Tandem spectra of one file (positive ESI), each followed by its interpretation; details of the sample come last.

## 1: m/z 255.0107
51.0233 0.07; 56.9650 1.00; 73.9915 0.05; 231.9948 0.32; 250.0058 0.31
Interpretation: Unknown. RT = 3.7 min

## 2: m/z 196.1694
51.0231 0.01 = C4H3+; 53.0024 0.02 = C3HO+; 55.0180 0.03 = C3H3O+; 55.0545 0.18 = C4H7+; 56.0498 0.03 = C3H6N+; 56.9652 0.01; 57.0700 0.03 = C4H9+; 67.0543 0.15 = C5H7+; 68.9819 0.01; 69.0700 0.08 = C5H9+; 70.0654 0.02 = C4H8N+; 79.0541 0.03 = C6H7+; 81.0699 0.12 = C6H9+; 83.0856 0.02 = C6H11+; 84.0444 0.07 = C4H6NO+; 84.0804 0.02 = C5H10N+; 91.0543 0.02 = C7H7+; 93.0700 0.02 = C7H9+; 95.0857 0.12 = C7H11+; 96.9765 0.01; 196.1696 1.00 = C12H22NO+ precursor
Interpretation: C12H22NO+; most likely C12H21NO as [M+H]+. No structure assigned. RT = 4.0 min.
Structure candidates for C12H21NO [M+H]+, most likely first: 5-[(E)-oct-1-enyl]pyrrolidin-2-one, CCCCCCC=CC1CCC(=O)N1 (0.17); other (0.83)

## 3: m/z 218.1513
50.0155 0.65 = C4H2+•; 51.0233 0.96 = C4H3+; 52.0267 0.14; 53.0389 0.91 = C4H5+; 54.0423 0.12; 56.9649 0.40; 57.0704 0.08 = C4H9+; 63.9426 0.07; 69.9842 0.05; 77.0386 0.09 = C6H5+; 78.0418 0.07; 95.0491 1.00 = C6H7O+; 96.0525 0.39; 105.0448 0.26; 141.0003 0.35; 142.9965 0.09; 143.9994 0.15; 146.0599 0.08; 160.0232 0.14; 161.0259 0.23; 167.8245 0.07; 194.9434 0.09; 218.1516 0.90 = C12H21NNaO+ precursor
Interpretation: The ion is C12H21NNaO+. This ion alone may not settle the call. RT = 4.5 min

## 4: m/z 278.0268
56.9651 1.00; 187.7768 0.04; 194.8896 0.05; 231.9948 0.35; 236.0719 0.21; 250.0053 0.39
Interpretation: No annotation. RT = 4.7 min

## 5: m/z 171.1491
50.0155 0.06; 51.0233 0.05 = C4H3+; 53.0025 0.16 = C3HO+; 53.0389 0.11 = C4H5+; 55.0545 0.79 = C4H7+; 55.9347 0.14; 56.9651 0.19; 57.0701 0.05 = C4H9+; 69.0700 0.14 = C5H9+; 71.9292 0.10; 72.0444 1.00 = C3H6NO+; 83.0856 0.15 = C6H11+; 89.0709 0.49 = C3H9N2O+; 90.9477 0.05; 95.0491 0.12; 97.0076 0.05; 125.9609 0.08; 148.9771 0.13; 171.1486 0.61 = C9H19N2O+ precursor
Interpretation: C9H19N2O+; most likely C9H18N2O as [M+H]+. No structure assigned. RT = 3.5 min.
Structure candidates for C9H18N2O [M+H]+, most likely first: 3-Cyclohexyl-1,1-dimethylurea, CN(C)C(=O)NC1CCCCC1 (0.31); N,N,4,4,6-pentamethyl-5,6-dihydro-1,3-oxazin-2-amine, CC1CC(C)(C)N=C(N(C)C)O1 (0.03); other (0.66)

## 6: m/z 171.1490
50.0156 0.04; 51.0233 0.04 = C4H3+; 53.0025 0.13 = C3HO+; 53.0390 0.10 = C4H5+; 55.0546 0.81 = C4H7+; 55.9347 0.23; 56.9651 0.14; 57.0703 0.05 = C4H9+; 69.0699 0.15 = C5H9+; 71.9295 0.13; 72.0444 1.00 = C3H6NO+; 72.9370 0.07; 83.0855 0.19 = C6H11+; 84.0445 0.04; 89.0709 0.48 = C3H9N2O+; 95.0491 0.13; 97.0076 0.13; 100.1119 0.03; 107.9504 0.03; 125.9610 0.09; 130.9664 0.08; 141.0007 0.04; 148.9769 0.13; 171.1486 0.57 = C9H19N2O+ precursor
Interpretation: C9H19N2O+; most likely C9H18N2O as [M+H]+. No structure assigned. RT = 4.3 min.
Structure candidates for C9H18N2O [M+H]+, most likely first: 3-Cyclohexyl-1,1-dimethylurea, CN(C)C(=O)NC1CCCCC1 (0.31); N,N,4,4,6-pentamethyl-5,6-dihydro-1,3-oxazin-2-amine, CC1CC(C)(C)N=C(N(C)C)O1 (0.03); other (0.66)

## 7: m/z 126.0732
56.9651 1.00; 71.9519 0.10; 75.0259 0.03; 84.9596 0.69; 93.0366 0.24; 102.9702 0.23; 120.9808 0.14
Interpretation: No annotation. RT = 4.2 min

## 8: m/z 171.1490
50.0154 0.04; 51.0233 0.04; 53.0025 0.12 = C3HO+; 53.0389 0.06 = C4H5+; 55.0181 0.04; 55.0546 0.81 = C4H7+; 55.9347 0.17; 56.9651 0.62; 58.0654 0.05 = C3H8N+; 69.0330 0.03; 69.0700 0.14 = C5H9+; 71.9294 0.16; 72.0444 1.00 = C3H6NO+; 72.9370 0.03; 83.0856 0.15 = C6H11+; 89.0710 0.40 = C3H9N2O+; 89.0757 0.05; 91.9238 0.04; 95.0491 0.12; 97.0076 0.06; 105.0446 0.04; 125.9609 0.05; 130.9663 0.03; 139.9823 0.03; 148.9771 0.08; 171.1484 0.61 = C9H19N2O+ precursor
Interpretation: C9H19N2O+; most likely C9H18N2O as [M+H]+. No structure assigned. RT = 3.9 min.
Structure candidates for C9H18N2O [M+H]+, most likely first: 3-Cyclohexyl-1,1-dimethylurea, CN(C)C(=O)NC1CCCCC1 (0.30); N,N,4,4,6-pentamethyl-5,6-dihydro-1,3-oxazin-2-amine, CC1CC(C)(C)N=C(N(C)C)O1 (0.03); other (0.67)

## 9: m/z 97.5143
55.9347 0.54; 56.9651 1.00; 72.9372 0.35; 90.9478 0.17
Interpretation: Not annotated. RT = 3.9 min

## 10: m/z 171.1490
50.0156 0.06; 51.0234 0.05 = C4H3+; 53.0026 0.13 = C3HO+; 53.0390 0.04; 55.0546 0.67 = C4H7+; 55.9347 0.16; 56.9651 0.13; 57.0702 0.06 = C4H9+; 69.0700 0.13 = C5H9+; 71.9294 0.09; 72.0444 1.00 = C3H6NO+; 72.9371 0.03; 83.0857 0.10 = C6H11+; 89.0709 0.48 = C3H9N2O+; 90.9478 0.07; 95.0493 0.13; 97.0077 0.09; 100.1122 0.08 = C6H14N+; 107.9500 0.05; 125.9607 0.07; 130.9666 0.06; 148.9768 0.14; 171.1487 0.55 = C9H19N2O+ precursor
Interpretation: C9H19N2O+; most likely C9H18N2O as [M+H]+. No structure assigned. RT = 4.7 min.
Structure candidates for C9H18N2O [M+H]+, most likely first: 3-Cyclohexyl-1,1-dimethylurea, CN(C)C(=O)NC1CCCCC1 (0.31); N,N,4,4,6-pentamethyl-5,6-dihydro-1,3-oxazin-2-amine, CC1CC(C)(C)N=C(N(C)C)O1 (0.03); other (0.66)

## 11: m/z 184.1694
50.0153 0.03; 51.0233 0.03 = C4H3+; 53.0025 0.08 = C3HO+; 55.0181 0.06 = C3H3O+; 55.0545 0.27 = C4H7+; 55.9347 0.14; 56.9651 0.05; 57.0701 0.12 = C4H9+; 57.9351 0.01; 58.0654 0.01 = C3H8N+; 63.9674 0.01; 67.0543 0.02 = C5H7+; 69.0699 0.15 = C5H9+; 71.0492 0.01 = C4H7O+; 72.0808 0.01 = C4H10N+; 72.9370 0.07; 79.0542 0.02 = C6H7+; 81.0697 0.02 = C6H9+; 83.0854 0.08 = C6H11+; 90.9476 0.02; 93.0696 0.02 = C7H9+; 95.0490 0.02 = C6H7O+; 113.9633 0.02; 131.9743 0.02; 137.9713 0.01; 159.9688 0.02; 174.9858 0.02; 184.1695 1.00 = C11H22NO+ precursor
Interpretation: The ion is C11H22NO+. RT = 3.8 min

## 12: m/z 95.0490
50.0156 0.16 = C4H2+•; 51.0233 0.63 = C4H3+; 53.0025 0.05 = C3HO+; 53.0389 0.21 = C4H5+; 55.0181 0.02; 56.9651 0.02; 65.0389 0.03 = C5H5+; 67.0544 0.06 = C5H7+; 77.0388 0.04 = C6H5+; 95.0491 1.00 = C6H7O+ precursor
Interpretation: The ion is C6H7O+. May be an in-source fragment. RT = 3.8 min

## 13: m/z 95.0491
50.0155 0.22 = C4H2+•; 51.0233 0.70 = C4H3+; 53.0027 0.17 = C3HO+; 53.0390 0.26 = C4H5+; 55.0183 0.03 = C3H3O+; 55.0544 0.03; 65.0389 0.05 = C5H5+; 67.0543 0.06 = C5H7+; 77.0386 0.06 = C6H5+; 91.9235 0.06; 95.0492 1.00 = C6H7O+ precursor
Interpretation: The ion is C6H7O+. RT = 4.6 min

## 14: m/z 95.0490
50.0155 0.11 = C4H2+•; 51.0233 0.49 = C4H3+; 53.0024 0.04 = C3HO+; 53.0390 0.19 = C4H5+; 56.9651 0.02; 67.0543 0.04 = C5H7+; 77.0385 0.04 = C6H5+; 95.0491 1.00 = C6H7O+ precursor
Interpretation: The ion is C6H7O+. RT = 4.2 min

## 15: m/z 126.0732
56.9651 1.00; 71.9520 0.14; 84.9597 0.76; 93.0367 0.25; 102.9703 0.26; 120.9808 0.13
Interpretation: Unknown. RT = 4.6 min

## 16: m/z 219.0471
50.0155 0.47 = C4H2+•; 51.0234 0.84 = C4H3+; 53.0389 0.34 = C4H5+; 56.0498 0.09; 56.9650 0.25; 62.9520 0.05; 63.9427 0.06; 77.0392 0.06 = C6H5+ phenyl; 95.0491 1.00 = C6H7O+; 105.0448 0.11; 123.0670 0.06; 141.0005 0.32 = C6H5O2S+ (piece *S(=O)(=O)c1ccccc1); 162.8853 0.06; 173.0381 0.09; 194.9440 0.10; 195.9440 0.07; 219.0468 0.34 = C12H11O2S+ precursor
Interpretation: Best structure, with high confidence: Diphenylsulfone, O=S(=O)(c1ccccc1)c1ccccc1 (C12H10O2S, [M+H]+). RT = 3.6 min.
Structure candidates for C12H10O2S [M+H]+, most likely first: Diphenylsulfone, O=S(=O)(c1ccccc1)c1ccccc1 (0.93); other (0.07)

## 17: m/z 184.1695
53.0026 0.07 = C3HO+; 55.0546 0.17 = C4H7+; 55.9347 0.07; 57.0701 0.08 = C4H9+; 69.0336 0.08 = C4H5O+; 69.0700 0.07 = C5H9+; 70.0652 0.19 = C4H8N+; 72.9372 0.03; 98.0600 0.70 = C5H8NO+; 100.0755 0.09 = C5H10NO+; 125.1073 0.26; 126.0912 1.00 = C7H12NO+; 143.1180 0.13; 184.1695 0.66 = C11H22NO+ precursor
Interpretation: C11H22NO+; most likely C11H21NO as [M+H]+. No structure assigned. RT = 4.1 min

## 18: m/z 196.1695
53.0025 0.02 = C3HO+; 53.0390 0.02 = C4H5+; 55.0182 0.02 = C3H3O+; 55.0546 0.20 = C4H7+; 56.0499 0.02 = C3H6N+; 56.9652 0.01; 57.0701 0.01 = C4H9+; 67.0543 0.16 = C5H7+; 69.0700 0.07 = C5H9+; 70.0651 0.02 = C4H8N+; 75.0345 0.01; 79.0541 0.01 = C6H7+; 80.0077 0.01; 81.0699 0.15 = C6H9+; 84.0445 0.13 = C4H6NO+; 84.0807 0.02 = C5H10N+; 86.9537 0.01; 88.0201 0.01; 93.0697 0.03 = C7H9+; 95.0491 0.01 = C6H7O+; 95.0856 0.10 = C7H11+; 196.1696 1.00 = C12H22NO+ precursor
Interpretation: C12H22NO+; most likely C12H21NO as [M+H]+. No structure assigned. RT = 3.6 min.
Structure candidates for C12H21NO [M+H]+, most likely first: 5-[(E)-oct-1-enyl]pyrrolidin-2-one, CCCCCCC=CC1CCC(=O)N1 (0.16); other (0.84)

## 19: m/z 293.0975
55.9347 0.09; 56.0498 0.22 = C3H6N+; 56.9651 0.05; 60.0447 0.10 = C2H6NO+; 74.0600 0.15 = C3H8NO+; 86.0600 0.31 = C4H8NO+; 88.0393 0.16 = C3H6NO2+; 102.0551 0.09 = C4H8NO2+; 114.0549 0.16 = C5H8NO2+; 132.0654 0.59 = C5H10NO3+; 133.0690 0.04; 160.0603 1.00 = C6H10NO4+ (piece *CCN(CC(=O)O)CC(=O)O); 161.0636 0.05; 270.9838 0.05; 293.0976 0.33 = C10H17N2O8+ precursor
Interpretation: [M+H]+, C10H16N2O8, O=C(O)CN(CCN(CC(=O)O)CC(=O)O)CC(=O)O, EDTA [level 2] A positional isomer or stereoisomer could give the same spectrum. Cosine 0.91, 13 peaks. RT = 3.8 min

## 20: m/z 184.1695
50.0154 0.02; 51.0232 0.03 = C4H3+; 53.0025 0.03 = C3HO+; 53.0389 0.04 = C4H5+; 55.0546 0.27 = C4H7+; 55.9347 0.13; 56.9425 0.03; 56.9651 0.14; 57.0702 0.15 = C4H9+; 67.0542 0.04 = C5H7+; 69.0700 0.17 = C5H9+; 72.9372 0.09; 77.9277 0.02; 81.0699 0.03 = C6H9+; 83.0854 0.04 = C6H11+; 84.9597 0.04; 86.0599 0.02 = C4H8NO+; 90.9481 0.03; 113.9643 0.03; 132.0808 0.02; 135.9515 0.02; 184.1696 1.00 = C11H22NO+ precursor
Interpretation: The ion is C11H22NO+. RT = 4.5 min

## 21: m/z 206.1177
51.0233 0.17 = C4H3+; 55.0546 0.35 = C4H7+; 56.0498 0.37 = C3H6N+; 56.9651 0.13; 57.0702 0.13 = C4H9+; 63.9421 0.08; 71.9487 0.07; 91.0543 0.32 = C7H7+; 119.0854 0.12 = C9H11+; 124.0393 1.00 = C6H6NO2+; 147.0808 0.60 = C10H11O+; 206.1170 0.64 = C12H16NO2+ precursor
Interpretation: The ion is C12H16NO2+. RT = 4.2 min

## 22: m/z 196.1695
51.0232 0.01 = C4H3+; 51.8988 0.01; 53.0026 0.02 = C3HO+; 53.0390 0.01 = C4H5+; 55.0182 0.02 = C3H3O+; 55.0545 0.19 = C4H7+; 56.0499 0.02 = C3H6N+; 56.9647 0.01; 57.0703 0.02 = C4H9+; 65.0386 0.01 = C5H5+; 67.0544 0.13 = C5H7+; 69.0701 0.07 = C5H9+; 70.0652 0.02 = C4H8N+; 79.0542 0.07 = C6H7+; 81.0699 0.14 = C6H9+; 83.0854 0.01 = C6H11+; 84.0444 0.06 = C4H6NO+; 84.0809 0.02 = C5H10N+; 91.0539 0.02 = C7H7+; 91.9225 0.02; 93.0698 0.03 = C7H9+; 95.0857 0.11 = C7H11+; 105.0696 0.01 = C8H9+; 196.1697 1.00 = C12H22NO+ precursor
Interpretation: C12H22NO+; most likely C12H21NO as [M+H]+. No structure assigned. RT = 4.3 min.
Structure candidates for C12H21NO [M+H]+, most likely first: 5-[(E)-oct-1-enyl]pyrrolidin-2-one, CCCCCCC=CC1CCC(=O)N1 (0.16); other (0.84)

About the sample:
Sample origin: Homo sapiens
Acquired on: Q Exactive
Study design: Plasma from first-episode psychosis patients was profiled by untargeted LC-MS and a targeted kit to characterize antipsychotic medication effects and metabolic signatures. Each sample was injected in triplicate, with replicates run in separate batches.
Clinical group: first episode psychosis
Material: plasma
Study: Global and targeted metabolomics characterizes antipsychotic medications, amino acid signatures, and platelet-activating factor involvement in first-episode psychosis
